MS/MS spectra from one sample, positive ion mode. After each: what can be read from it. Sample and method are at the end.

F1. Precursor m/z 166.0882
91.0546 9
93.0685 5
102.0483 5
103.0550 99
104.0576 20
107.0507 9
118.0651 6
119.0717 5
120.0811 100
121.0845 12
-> [M+H]+ of C9H11NO2. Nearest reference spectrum Phenylalanine, NC(Cc1ccccc1)C(=O)O; the fit is partial, so an isomer is as likely. Compound class: Organic acids and derivatives > Carboxylic acids and derivatives. RT = 4.9 min.
Fragment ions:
- m/z 91.0546 C7H7+ loss of C2H5NO2
- m/z 93.0685 C7H9+ loss of C2H3NO2
- m/z 103.0550 C8H7+ loss of CH5NO2
- m/z 107.0507 C7H7O+ loss of C2H5NO
- m/z 118.0651 C8H8N+ loss of CH4O2
- m/z 120.0811 C8H10N+ loss of CH2O2

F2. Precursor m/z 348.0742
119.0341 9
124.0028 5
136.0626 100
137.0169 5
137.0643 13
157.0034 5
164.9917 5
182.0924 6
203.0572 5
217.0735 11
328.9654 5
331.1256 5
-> [M+H]+ of C10H14N5O7P: adenosine 5'-monophosphate, Nc1ncnc2c1ncn2C1OC(COP(=O)(O)O)C(O)C1O, or an isomer much like it. Likely class: Purine nucleotides. RT = 7.4 min.
Fragment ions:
- m/z 182.0924 C8H12N3O2+ loss of C2H3N2O5P
- m/z 217.0735 C8H14N2O3P+ loss of C2HN3O4
Structure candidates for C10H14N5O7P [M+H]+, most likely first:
- adenosine 5'-monophosphate, Nc1ncnc2c1ncn2C1OC(COP(=O)(O)O)C(O)C1O 0.44
- 2'-Adenylic acid, Nc1ncnc2c1ncn2C1OC(CO)C(O)C1OP(=O)(O)O 0.18
- 3'-AMP, Nc1ncnc2c1ncn2C1OC(CO)C(OP(=O)(O)O)C1O 0.17
- Nc1ncnc2c1ncn2C1OC(CO)C(O)(P(=O)(O)O)C1O 0.03
- something else 0.18

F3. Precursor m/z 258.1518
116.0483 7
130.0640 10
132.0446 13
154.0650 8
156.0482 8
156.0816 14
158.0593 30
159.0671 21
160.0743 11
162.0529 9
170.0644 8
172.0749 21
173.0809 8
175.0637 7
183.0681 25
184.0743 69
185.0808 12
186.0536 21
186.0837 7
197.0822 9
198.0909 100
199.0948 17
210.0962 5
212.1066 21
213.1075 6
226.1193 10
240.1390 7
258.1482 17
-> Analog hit: a known compound | CCCCCC=CCc1c(C)c(O)c2ccccc2[n+]1[O-] | [M+H]+ | delta -28.0313 | -C2H4. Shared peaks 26, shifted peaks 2. That gives C16H19NO2 ([M+H]+). The link is tentative. RT = 25.4 min.
Fragment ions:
- m/z 116.0483 C8H6N+ loss of C8H14O2
- m/z 130.0640 C9H8N+ loss of C7H12O2
- m/z 132.0446 C8H6NO+ loss of C8H14O
- m/z 156.0816 C11H10N+ loss of C5H10O2
- m/z 158.0593 C10H8NO+ loss of C6H12O
- m/z 160.0743 C10H10NO+ loss of C6H10O
- m/z 172.0749 C11H10NO+ loss of C5H10O
- m/z 184.0743 C12H10NO+ loss of C4H10O
- m/z 186.0536 C11H8NO2+ loss of C5H12
- m/z 198.0909 C13H12NO+ loss of C3H8O
- m/z 212.1066 C14H14NO+ loss of C2H6O
- m/z 240.1390 C16H18NO+ loss of H2O
- m/z 258.1482 C16H20NO2+ (precursor)

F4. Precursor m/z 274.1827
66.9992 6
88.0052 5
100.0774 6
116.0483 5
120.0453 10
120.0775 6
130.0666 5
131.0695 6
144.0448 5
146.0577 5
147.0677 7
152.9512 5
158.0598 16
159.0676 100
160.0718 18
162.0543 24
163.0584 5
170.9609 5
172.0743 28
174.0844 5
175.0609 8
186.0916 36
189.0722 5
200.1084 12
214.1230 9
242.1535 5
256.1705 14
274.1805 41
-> Level 3: related to the [M+H]+ ion of a known compound, CCCCCC=CCc1c(C)c(O)c2ccccc2[n+]1[O-], with -C (-12.0000 Da). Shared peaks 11, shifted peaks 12. Likely C17H23NO2, observed as [M+H]+. The scaffold is a hypothesis. RT = 28.2 min.
Fragment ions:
- m/z 116.0483 C8H6N+ loss of C9H18O2
- m/z 120.0453 C7H6NO+ loss of C10H18O
- m/z 130.0666 C9H8N+ loss of C8H16O2
- m/z 144.0448 C9H6NO+ loss of C8H18O
- m/z 158.0598 C10H8NO+ loss of C7H16O
- m/z 162.0543 C9H8NO2+ loss of C8H16
- m/z 172.0743 C11H10NO+ loss of C6H14O
- m/z 186.0916 C12H12NO+ loss of C5H12O
- m/z 200.1084 C13H14NO+ loss of C4H10O
- m/z 214.1230 C14H16NO+ loss of C3H8O
- m/z 242.1535 C16H20NO+ loss of CH4O
- m/z 256.1705 C17H22NO+ loss of H2O
- m/z 274.1805 C17H24NO2+ (precursor)

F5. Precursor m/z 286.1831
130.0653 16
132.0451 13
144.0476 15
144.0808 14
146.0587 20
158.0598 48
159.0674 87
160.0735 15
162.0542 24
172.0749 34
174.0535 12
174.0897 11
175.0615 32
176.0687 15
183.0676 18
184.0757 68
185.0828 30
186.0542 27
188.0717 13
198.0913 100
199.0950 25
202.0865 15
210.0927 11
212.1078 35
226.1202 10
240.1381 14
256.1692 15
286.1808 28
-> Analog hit: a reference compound | CCCCCCC=CCc1c(C)c(O)c2ccccc2[n+]1[O-] | [M+H]+ | delta -14.0157 | -CH2. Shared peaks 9, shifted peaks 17. Likely C18H23NO2, observed as [M+H]+. The formula is firmer than the structure. RT = 28.9 min.
Fragment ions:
- m/z 130.0653 C9H8N+ loss of C9H16O2
- m/z 132.0451 C8H6NO+ loss of C10H18O
- m/z 144.0808 C10H10N+ loss of C8H14O2
- m/z 146.0587 C9H8NO+ loss of C9H16O
- m/z 158.0598 C10H8NO+ loss of C8H16O
- m/z 162.0542 C9H8NO2+ loss of C9H16
- m/z 172.0749 C11H10NO+ loss of C7H14O
- m/z 174.0535 C10H8NO2+ loss of C8H16
- m/z 184.0757 C12H10NO+ loss of C6H14O
- m/z 186.0542 C11H8NO2+ loss of C7H16
- m/z 188.0717 C11H10NO2+ loss of C7H14
- m/z 198.0913 C13H12NO+ loss of C5H12O
- m/z 202.0865 C12H12NO2+ loss of C6H12
- m/z 212.1078 C14H14NO+ loss of C4H10O
- m/z 240.1381 C16H18NO+ loss of C2H6O
- m/z 286.1808 C18H24NO2+ (precursor)

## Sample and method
Organism: Pseudomonas aeruginosa
Instrument: maXis
Preparation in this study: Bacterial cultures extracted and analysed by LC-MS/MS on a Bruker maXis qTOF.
This injection: strain: PAO1 phzF2 transposon mutant; treatment: Pseudomonas quinolone signal; genotype: phzF2 transposon insertion mutant
Project: Paeruginosa PAO1 - PhzF2 metabolomics
